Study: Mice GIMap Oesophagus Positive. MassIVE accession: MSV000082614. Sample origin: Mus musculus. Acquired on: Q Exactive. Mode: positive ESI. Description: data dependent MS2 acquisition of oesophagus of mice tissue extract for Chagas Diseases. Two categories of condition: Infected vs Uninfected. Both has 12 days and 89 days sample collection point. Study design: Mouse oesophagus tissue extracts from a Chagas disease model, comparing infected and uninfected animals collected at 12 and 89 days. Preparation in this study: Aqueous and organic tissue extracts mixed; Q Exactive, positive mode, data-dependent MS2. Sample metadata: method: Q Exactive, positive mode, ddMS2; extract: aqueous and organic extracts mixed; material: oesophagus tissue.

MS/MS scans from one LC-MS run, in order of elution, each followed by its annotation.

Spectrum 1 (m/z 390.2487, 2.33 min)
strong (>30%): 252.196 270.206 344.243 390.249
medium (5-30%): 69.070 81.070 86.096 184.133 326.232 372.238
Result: Formula only (level 4): C19H35NO7, [M+H]+.
Peak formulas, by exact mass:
  390.249 = C19H36NO7+ (precursor)
  372.238 = C19H34NO6+ loss of H2O
  344.243 = C18H34NO5+ loss of CH2O2
  326.232 = C18H32NO4+ loss of CH2O2 + H2O
  270.206 = C15H28NO3+
  252.196 = C15H26NO2+
  184.133 = C10H18NO2+
  86.096 = C5H12N+
  81.070 = C6H9+
  69.070 = C5H9+

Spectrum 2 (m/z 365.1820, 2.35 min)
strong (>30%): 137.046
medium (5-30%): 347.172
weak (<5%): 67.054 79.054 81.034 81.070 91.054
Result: C17H25N4O5+; most likely C17H24N4O5 as [M+H]+. No structure assigned. Class: Purine nucleosides. Confidence 0.95.
Peak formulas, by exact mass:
  347.172 = C17H23N4O4+ loss of H2O
  137.046 = C5H5N4O+

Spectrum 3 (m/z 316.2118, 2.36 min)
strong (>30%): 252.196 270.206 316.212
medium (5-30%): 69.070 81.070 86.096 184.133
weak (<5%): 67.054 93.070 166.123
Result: Level 3: related to the [M+H]+ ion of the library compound, CC(C)CC(NCCCCCC(=O)O)C(=O)O, with +C4H6O (+70.0419 Da). So [M+H]+ of C16H29NO5. The scaffold is a hypothesis.
Peak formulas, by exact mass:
  316.212 = C16H30NO5+ (precursor)
  270.206 = C15H28NO3+ loss of CH2O2
  252.196 = C15H26NO2+ loss of CH2O2 + H2O
  184.133 = C10H18NO2+
  86.096 = C5H12N+
  69.070 = C5H9+

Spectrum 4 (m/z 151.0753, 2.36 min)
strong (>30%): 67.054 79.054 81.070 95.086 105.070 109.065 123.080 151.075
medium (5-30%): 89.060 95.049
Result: Composition C9H11O2+; not identified further. Confidence 1.00.
Peak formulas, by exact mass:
  151.075 = C9H11O2+ (precursor)
  123.080 = C8H11O+ loss of CO
  109.065 = C7H9O+ loss of C2H2O
  105.070 = C8H9+ loss of CH2O2
  95.086 = C7H11+ loss of C2O2
  95.049 = C6H7O+ loss of C3H4O
  81.070 = C6H9+ loss of C3H2O2
  79.054 = C6H7+ loss of C3H4O2
  67.054 = C5H7+ loss of C4H4O2

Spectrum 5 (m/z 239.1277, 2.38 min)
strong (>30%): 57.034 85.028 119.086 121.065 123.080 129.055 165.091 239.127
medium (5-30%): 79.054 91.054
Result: Composition C13H19O4+; not identified further. Confidence 0.99.
Peak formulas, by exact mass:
  239.127 = C13H19O4+ (precursor)
  165.091 = C10H13O2+ loss of C3H6O2
  129.055 = C6H9O3+
  123.080 = C8H11O+
  121.065 = C8H9O+
  119.086 = C9H11+
  91.054 = C7H7+
  85.028 = C4H5O2+
  79.054 = C6H7+
  57.034 = C3H5O+

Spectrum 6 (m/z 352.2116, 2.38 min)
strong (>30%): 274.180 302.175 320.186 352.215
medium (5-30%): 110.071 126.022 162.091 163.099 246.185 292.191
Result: C19H30NO5+; most likely C19H29NO5 as [M+H]+. No structure assigned. Confidence 0.98.
Peak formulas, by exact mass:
  352.215 = C19H30NO5+ (precursor)
  320.186 = C18H26NO4+ loss of CH4O
  302.175 = C18H24NO3+ loss of CH6O2
  292.191 = C17H26NO3+ loss of C2H4O2
  274.180 = C17H24NO2+ loss of C2H6O3
  246.185 = C16H24NO+
  162.091 = C10H12NO+

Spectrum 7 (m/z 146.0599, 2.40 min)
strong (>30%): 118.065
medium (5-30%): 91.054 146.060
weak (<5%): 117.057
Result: Composition C9H8NO+; not identified further. Confidence 1.00.
Peak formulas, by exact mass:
  146.060 = C9H8NO+ (precursor)
  118.065 = C8H8N+ loss of CO
  91.054 = C7H7+ loss of C2HNO

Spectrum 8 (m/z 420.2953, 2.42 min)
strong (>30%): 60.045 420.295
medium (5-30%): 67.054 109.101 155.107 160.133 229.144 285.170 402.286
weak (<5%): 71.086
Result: Tentative composition C21H42NO7+. Another ion of the same compound would help confirm this. Confidence 0.71.
Peak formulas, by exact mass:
  420.295 = C21H42NO7+ (precursor)
  402.286 = C21H40NO6+ loss of H2O
  229.144 = C12H21O4+
  160.133 = C8H18NO2+
  155.107 = C9H15O2+
  109.101 = C8H13+
  71.086 = C5H11+
  67.054 = C5H7+
  60.045 = C2H6NO+

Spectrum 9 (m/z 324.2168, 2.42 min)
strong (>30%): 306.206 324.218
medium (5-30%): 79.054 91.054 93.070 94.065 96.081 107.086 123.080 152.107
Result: Composition C18H30NO4+; not identified further. Confidence 0.99.
Peak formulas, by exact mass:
  324.218 = C18H30NO4+ (precursor)
  306.206 = C18H28NO3+ loss of H2O
  152.107 = C9H14NO+
  123.080 = C8H11O+
  107.086 = C8H11+
  96.081 = C6H10N+
  94.065 = C6H8N+
  93.070 = C7H9+
  91.054 = C7H7+
  79.054 = C6H7+

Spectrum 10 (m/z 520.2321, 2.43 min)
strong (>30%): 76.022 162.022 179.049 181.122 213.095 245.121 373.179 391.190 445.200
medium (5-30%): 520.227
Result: C22H38N3O9S+; most likely C22H37N3O9S as [M+H]+. No structure assigned. Class: Carboxylic acids and derivatives. Confidence 0.94.
Peak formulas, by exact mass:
  520.227 = C22H38N3O9S+ (precursor)
  445.200 = C20H33N2O7S+ loss of C2H5NO2
  391.190 = C17H31N2O6S+
  373.179 = C17H29N2O5S+
  245.121 = C12H21O3S+
  213.095 = C11H17O2S+
  181.122 = C11H17O2+
  162.022 = C5H8NO3S+
  76.022 = C2H6NS+

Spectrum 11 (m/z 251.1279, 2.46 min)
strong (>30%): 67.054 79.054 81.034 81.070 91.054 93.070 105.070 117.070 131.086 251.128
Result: Composition C14H19O4+; not identified further. Confidence 1.00.
Peak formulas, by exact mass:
  251.128 = C14H19O4+ (precursor)
  131.086 = C10H11+
  117.070 = C9H9+
  105.070 = C8H9+
  93.070 = C7H9+
  91.054 = C7H7+
  81.070 = C6H9+
  81.034 = C5H5O+
  79.054 = C6H7+
  67.054 = C5H7+

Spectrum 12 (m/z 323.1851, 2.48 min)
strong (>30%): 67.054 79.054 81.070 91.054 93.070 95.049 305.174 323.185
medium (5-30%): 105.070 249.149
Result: Composition C18H27O5+; not identified further. Confidence 0.99.
Peak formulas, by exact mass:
  323.185 = C18H27O5+ (precursor)
  305.174 = C18H25O4+ loss of H2O
  249.149 = C15H21O3+ loss of C3H6O2
  105.070 = C8H9+
  95.049 = C6H7O+
  93.070 = C7H9+
  91.054 = C7H7+
  81.070 = C6H9+
  79.054 = C6H7+
  67.054 = C5H7+

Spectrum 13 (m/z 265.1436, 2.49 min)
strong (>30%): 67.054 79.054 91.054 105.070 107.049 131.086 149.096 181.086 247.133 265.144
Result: Composition C15H21O4+; not identified further. Confidence 0.99.
Peak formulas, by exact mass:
  265.144 = C15H21O4+ (precursor)
  247.133 = C15H19O3+ loss of H2O
  181.086 = C10H13O3+ loss of C5H8O
  149.096 = C10H13O+
  131.086 = C10H11+
  107.049 = C7H7O+
  105.070 = C8H9+
  91.054 = C7H7+
  79.054 = C6H7+
  67.054 = C5H7+

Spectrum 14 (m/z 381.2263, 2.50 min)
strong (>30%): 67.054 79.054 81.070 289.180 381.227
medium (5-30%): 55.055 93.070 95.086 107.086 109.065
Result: Composition C21H33O6+; not identified further. Another ion of the same compound would help confirm this. Confidence 0.90.
Peak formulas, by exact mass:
  381.227 = C21H33O6+ (precursor)
  289.180 = C18H25O3+ loss of C3H8O3
  109.065 = C7H9O+
  107.086 = C8H11+
  95.086 = C7H11+
  93.070 = C7H9+
  81.070 = C6H9+
  79.054 = C6H7+
  67.054 = C5H7+
  55.055 = C4H7+

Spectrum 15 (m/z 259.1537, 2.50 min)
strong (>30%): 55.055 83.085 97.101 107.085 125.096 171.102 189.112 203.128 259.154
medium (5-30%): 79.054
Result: C13H23O5+; most likely C13H22O5 as [M+H]+. No structure assigned. Confidence 0.87.
Structure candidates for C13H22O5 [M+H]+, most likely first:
  COC(=O)CCCCCCCC(=O)OCC1CO1 (in silico), p=0.05
  9-[(3-methyloxiran-2-yl)methoxy]-9-oxononanoic acid, CC1OC1COC(=O)CCCCCCCC(=O)O, p=0.04
  10-(oxiran-2-ylmethoxy)-10-oxodecanoic acid, O=C(O)CCCCCCCCC(=O)OCC1CO1, p=0.03
  other, p=0.88
Peak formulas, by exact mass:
  259.154 = C13H23O5+ (precursor)
  203.128 = C10H19O4+ loss of C3H4O
  189.112 = C9H17O4+ loss of C4H6O
  171.102 = C9H15O3+ loss of C4H8O2
  125.096 = C8H13O+
  107.085 = C8H11+
  97.101 = C7H13+
  83.085 = C6H11+
  79.054 = C6H7+
  55.055 = C4H7+

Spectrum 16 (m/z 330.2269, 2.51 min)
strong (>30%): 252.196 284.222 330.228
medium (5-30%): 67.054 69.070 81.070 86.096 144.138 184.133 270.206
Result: C17H32NO5+; most likely C17H31NO5 as [M+H]+. No structure assigned. Confidence 0.96.
Peak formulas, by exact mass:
  330.228 = C17H32NO5+ (precursor)
  284.222 = C16H30NO3+ loss of CH2O2
  270.206 = C15H28NO3+ loss of C2H4O2
  252.196 = C15H26NO2+ loss of C2H6O3
  184.133 = C10H18NO2+
  144.138 = C8H18NO+
  86.096 = C5H12N+
  81.070 = C6H9+
  69.070 = C5H9+
  67.054 = C5H7+

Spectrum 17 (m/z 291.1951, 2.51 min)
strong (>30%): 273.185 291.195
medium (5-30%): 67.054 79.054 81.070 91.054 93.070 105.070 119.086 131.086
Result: Composition C18H27O3+; not identified further. Confidence 1.00.
Peak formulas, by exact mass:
  291.195 = C18H27O3+ (precursor)
  273.185 = C18H25O2+ loss of H2O
  131.086 = C10H11+
  119.086 = C9H11+
  105.070 = C8H9+
  93.070 = C7H9+
  91.054 = C7H7+
  81.070 = C6H9+
  79.054 = C6H7+
  67.054 = C5H7+

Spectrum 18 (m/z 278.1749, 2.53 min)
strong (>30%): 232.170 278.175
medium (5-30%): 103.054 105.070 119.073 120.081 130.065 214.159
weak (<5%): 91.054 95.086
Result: C16H24NO3+; most likely C16H23NO3 as [M+H]+. No structure assigned. Class: Carboxylic acids and derivatives. Confidence 0.99.
Structure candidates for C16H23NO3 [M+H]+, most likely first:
  CCCCCC(=O)CNC(Cc1ccccc1)C(=O)O (in silico), p=0.18
  other, p=0.82
Peak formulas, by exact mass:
  278.175 = C16H24NO3+ (precursor)
  232.170 = C15H22NO+ loss of CH2O2
  214.159 = C15H20N+ loss of CH2O2 + H2O
  130.065 = C9H8N+
  120.081 = C8H10N+
  119.073 = C8H9N+•
  105.070 = C8H9+
  103.054 = C8H7+
  95.086 = C7H11+
  91.054 = C7H7+

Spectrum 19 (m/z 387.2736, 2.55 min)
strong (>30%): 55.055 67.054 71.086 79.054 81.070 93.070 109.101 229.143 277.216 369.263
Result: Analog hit: 16-hydroxypalmitic acid | O=C(O)CCCCCCCCCCCCCCCO | [M+H-H2O]+ | delta +132.0423 | +C5H8O4. Ion formula C21H39O6+. The formula is firmer than the structure.
Peak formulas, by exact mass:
  369.263 = C21H37O5+ loss of H2O
  229.143 = C12H21O4+
  109.101 = C8H13+
  93.070 = C7H9+
  81.070 = C6H9+
  79.054 = C6H7+
  71.086 = C5H11+
  67.054 = C5H7+
  55.055 = C4H7+

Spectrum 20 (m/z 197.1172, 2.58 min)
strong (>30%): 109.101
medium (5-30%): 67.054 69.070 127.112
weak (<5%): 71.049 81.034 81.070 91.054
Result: Composition C11H17O3+; not identified further. Confidence 0.94.
Peak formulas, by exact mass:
  127.112 = C8H15O+ loss of C3H2O2
  109.101 = C8H13+ loss of C3H4O3
  81.070 = C6H9+
  69.070 = C5H9+
  67.054 = C5H7+

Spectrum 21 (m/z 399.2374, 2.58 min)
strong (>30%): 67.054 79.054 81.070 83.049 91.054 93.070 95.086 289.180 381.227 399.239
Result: Composition C21H35O7+; not identified further. Confidence 0.99.
Peak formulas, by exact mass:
  399.239 = C21H35O7+ (precursor)
  381.227 = C21H33O6+ loss of H2O
  289.180 = C18H25O3+
  95.086 = C7H11+
  93.070 = C7H9+
  91.054 = C7H7+
  83.049 = C5H7O+
  81.070 = C6H9+
  79.054 = C6H7+
  67.054 = C5H7+

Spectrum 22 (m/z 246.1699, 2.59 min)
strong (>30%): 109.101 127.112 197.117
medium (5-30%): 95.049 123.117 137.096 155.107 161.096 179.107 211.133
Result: Composition C12H24NO4+; not identified further. Class: Keto acids and derivatives. Confidence 1.00.
Peak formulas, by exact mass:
  211.133 = C12H19O3+ loss of H2O + NH3
  197.117 = C11H17O3+ loss of CH7NO
  179.107 = C11H15O2+ loss of CH9NO2
  161.096 = C11H13O+ loss of CH11NO3
  155.107 = C9H15O2+ loss of C3H9NO2
  137.096 = C9H13O+
  127.112 = C8H15O+
  123.117 = C9H15+
  109.101 = C8H13+
  95.049 = C6H7O+

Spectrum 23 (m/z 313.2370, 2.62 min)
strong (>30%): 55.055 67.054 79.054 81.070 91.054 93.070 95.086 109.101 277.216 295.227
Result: Composition C18H33O4+; not identified further. Confidence 1.00.
Peak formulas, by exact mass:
  295.227 = C18H31O3+ loss of H2O
  277.216 = C18H29O2+ loss of 2 H2O
  109.101 = C8H13+
  95.086 = C7H11+
  93.070 = C7H9+
  91.054 = C7H7+
  81.070 = C6H9+
  79.054 = C6H7+
  67.054 = C5H7+
  55.055 = C4H7+

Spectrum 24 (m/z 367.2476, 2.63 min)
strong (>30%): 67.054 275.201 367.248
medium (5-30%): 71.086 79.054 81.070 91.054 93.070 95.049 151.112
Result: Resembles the [M+H-H2O]+ spectrum of FA 18:2;O3 (m/z 311.2217); the precursor differs by +C3H4O. That gives C21H35O5+. Treat the relationship as a lead only.
Peak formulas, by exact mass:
  367.248 = C21H35O5+ (precursor)
  275.201 = C18H27O2+ loss of C3H8O3
  151.112 = C10H15O+
  95.049 = C6H7O+
  93.070 = C7H9+
  91.054 = C7H7+
  81.070 = C6H9+
  79.054 = C6H7+
  67.054 = C5H7+

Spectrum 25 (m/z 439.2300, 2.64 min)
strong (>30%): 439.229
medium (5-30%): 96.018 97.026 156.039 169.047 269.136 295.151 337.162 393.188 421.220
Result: C21H36NaO8+; most likely C21H36O8 as [M+Na]+. No structure assigned. Confidence 0.94.
Peak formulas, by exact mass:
  439.229 = C21H36NaO8+ (precursor)
  421.220 = C21H34NaO7+ loss of H2O
  393.188 = C19H30NaO7+ loss of C2H6O
  337.162 = C16H26NaO6+
  295.151 = C14H24NaO5+
  269.136 = C12H22NaO5+
  169.047 = C6H10NaO4+
  97.026 = C3H6NaO2+

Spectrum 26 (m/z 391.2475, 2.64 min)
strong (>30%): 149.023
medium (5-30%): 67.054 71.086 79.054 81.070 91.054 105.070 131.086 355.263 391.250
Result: Composition C23H35O5+; not identified further. Confidence 0.99.
Peak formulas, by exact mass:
  391.250 = C23H35O5+ (precursor)
  149.023 = C8H5O3+
  131.086 = C10H11+
  105.070 = C8H9+
  91.054 = C7H7+
  81.070 = C6H9+
  79.054 = C6H7+
  71.086 = C5H11+
  67.054 = C5H7+

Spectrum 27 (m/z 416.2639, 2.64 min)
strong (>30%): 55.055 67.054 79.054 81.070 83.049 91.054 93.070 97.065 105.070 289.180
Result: C21H38NO7+; most likely C21H34O7 as [M+NH4]+. No structure assigned. Confidence 0.98.
Peak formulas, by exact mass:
  289.180 = C18H25O3+
  105.070 = C8H9+
  97.065 = C6H9O+
  93.070 = C7H9+
  91.054 = C7H7+
  83.049 = C5H7O+
  81.070 = C6H9+
  79.054 = C6H7+
  67.054 = C5H7+
  55.055 = C4H7+

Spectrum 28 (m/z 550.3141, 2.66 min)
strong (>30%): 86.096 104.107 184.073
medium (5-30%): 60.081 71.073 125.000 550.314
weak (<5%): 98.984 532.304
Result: Composition C26H49NO9P+; not identified further. Class: Glycerophospholipids. Confidence 0.93.
Peak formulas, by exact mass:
  550.314 = C26H49NO9P+ (precursor)
  184.073 = C5H15NO4P+
  125.000 = C2H6O4P+
  104.107 = C5H14NO+
  86.096 = C5H12N+
  60.081 = C3H10N+

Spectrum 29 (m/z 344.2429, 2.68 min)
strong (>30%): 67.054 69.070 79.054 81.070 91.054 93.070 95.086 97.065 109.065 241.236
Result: Composition C18H34NO5+; not identified further. Confidence 1.00.
Peak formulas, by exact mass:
  109.065 = C7H9O+
  97.065 = C6H9O+
  95.086 = C7H11+
  93.070 = C7H9+
  91.054 = C7H7+
  81.070 = C6H9+
  79.054 = C6H7+
  69.070 = C5H9+
  67.054 = C5H7+

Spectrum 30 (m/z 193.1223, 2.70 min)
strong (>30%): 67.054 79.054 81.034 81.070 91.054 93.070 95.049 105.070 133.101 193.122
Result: Composition C12H17O2+; not identified further. Confidence 1.00.
Peak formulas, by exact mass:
  193.122 = C12H17O2+ (precursor)
  133.101 = C10H13+ loss of C2H4O2
  105.070 = C8H9+ loss of C4H8O2
  95.049 = C6H7O+ loss of C6H10O
  93.070 = C7H9+
  91.054 = C7H7+
  81.070 = C6H9+
  81.034 = C5H5O+
  79.054 = C6H7+
  67.054 = C5H7+

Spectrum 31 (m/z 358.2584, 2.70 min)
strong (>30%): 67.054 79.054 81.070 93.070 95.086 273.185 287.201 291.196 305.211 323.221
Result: C19H36NO5+; most likely C19H32O5 as [M+NH4]+. No structure assigned. Class: Fatty Acyls. Confidence 0.98.
Peak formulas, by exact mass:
  323.221 = C19H31O4+ loss of H2O + NH3
  305.211 = C19H29O3+ loss of 2 H2O + NH3
  291.196 = C18H27O3+ loss of CH9NO2
  287.201 = C19H27O2+ loss of H9NO3
  273.185 = C18H25O2+ loss of CH11NO3
  95.086 = C7H11+
  93.070 = C7H9+
  81.070 = C6H9+
  79.054 = C6H7+
  67.054 = C5H7+

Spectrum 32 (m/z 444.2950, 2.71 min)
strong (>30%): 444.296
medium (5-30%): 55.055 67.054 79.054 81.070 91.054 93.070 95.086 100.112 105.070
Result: Tentative composition C23H42NO7+. Confidence 0.54.
Peak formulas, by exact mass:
  444.296 = C23H42NO7+ (precursor)
  105.070 = C8H9+
  100.112 = C6H14N+
  95.086 = C7H11+
  93.070 = C7H9+
  91.054 = C7H7+
  81.070 = C6H9+
  79.054 = C6H7+
  67.054 = C5H7+
  55.055 = C4H7+

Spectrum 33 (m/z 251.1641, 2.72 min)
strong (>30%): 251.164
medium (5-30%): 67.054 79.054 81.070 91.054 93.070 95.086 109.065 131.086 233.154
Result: Composition C15H23O3+; not identified further. Confidence 1.00.
Peak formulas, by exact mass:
  251.164 = C15H23O3+ (precursor)
  233.154 = C15H21O2+ loss of H2O
  131.086 = C10H11+
  109.065 = C7H9O+
  95.086 = C7H11+
  93.070 = C7H9+
  91.054 = C7H7+
  81.070 = C6H9+
  79.054 = C6H7+
  67.054 = C5H7+

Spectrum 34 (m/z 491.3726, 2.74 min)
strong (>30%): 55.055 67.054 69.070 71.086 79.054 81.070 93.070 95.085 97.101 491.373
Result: Composition C30H51O5+; not identified further. Confidence 0.99.
Peak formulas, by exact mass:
  491.373 = C30H51O5+ (precursor)
  97.101 = C7H13+
  95.085 = C7H11+
  93.070 = C7H9+
  81.070 = C6H9+
  79.054 = C6H7+
  71.086 = C5H11+
  69.070 = C5H9+
  67.054 = C5H7+
  55.055 = C4H7+

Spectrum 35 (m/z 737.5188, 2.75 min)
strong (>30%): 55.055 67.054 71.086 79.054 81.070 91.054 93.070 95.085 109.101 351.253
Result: Composition C42H73O10+; not identified further. Confidence 0.93.
Peak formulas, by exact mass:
  351.253 = C21H35O4+
  109.101 = C8H13+
  95.085 = C7H11+
  93.070 = C7H9+
  91.054 = C7H7+
  81.070 = C6H9+
  79.054 = C6H7+
  71.086 = C5H11+
  67.054 = C5H7+
  55.055 = C4H7+

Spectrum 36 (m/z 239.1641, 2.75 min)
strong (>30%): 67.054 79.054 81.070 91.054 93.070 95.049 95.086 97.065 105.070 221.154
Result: Composition C14H23O3+; not identified further. Confidence 0.99.
Peak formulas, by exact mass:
  221.154 = C14H21O2+ loss of H2O
  105.070 = C8H9+
  97.065 = C6H9O+
  95.086 = C7H11+
  95.049 = C6H7O+
  93.070 = C7H9+
  91.054 = C7H7+
  81.070 = C6H9+
  79.054 = C6H7+
  67.054 = C5H7+

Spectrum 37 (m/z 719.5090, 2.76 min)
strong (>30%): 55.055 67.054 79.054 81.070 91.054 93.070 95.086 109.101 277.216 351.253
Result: Composition C42H71O9+; not identified further. Another ion of the same compound would help confirm this. Confidence 0.90.
Peak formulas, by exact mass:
  351.253 = C21H35O4+
  277.216 = C18H29O2+
  109.101 = C8H13+
  95.086 = C7H11+
  93.070 = C7H9+
  91.054 = C7H7+
  81.070 = C6H9+
  79.054 = C6H7+
  67.054 = C5H7+
  55.055 = C4H7+

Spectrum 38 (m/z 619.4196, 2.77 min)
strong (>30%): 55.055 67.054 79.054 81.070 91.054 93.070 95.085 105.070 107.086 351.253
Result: Composition C36H59O8+; not identified further. Confidence 0.92.
Peak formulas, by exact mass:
  351.253 = C21H35O4+
  107.086 = C8H11+
  105.070 = C8H9+
  95.085 = C7H11+
  93.070 = C7H9+
  91.054 = C7H7+
  81.070 = C6H9+
  79.054 = C6H7+
  67.054 = C5H7+
  55.055 = C4H7+
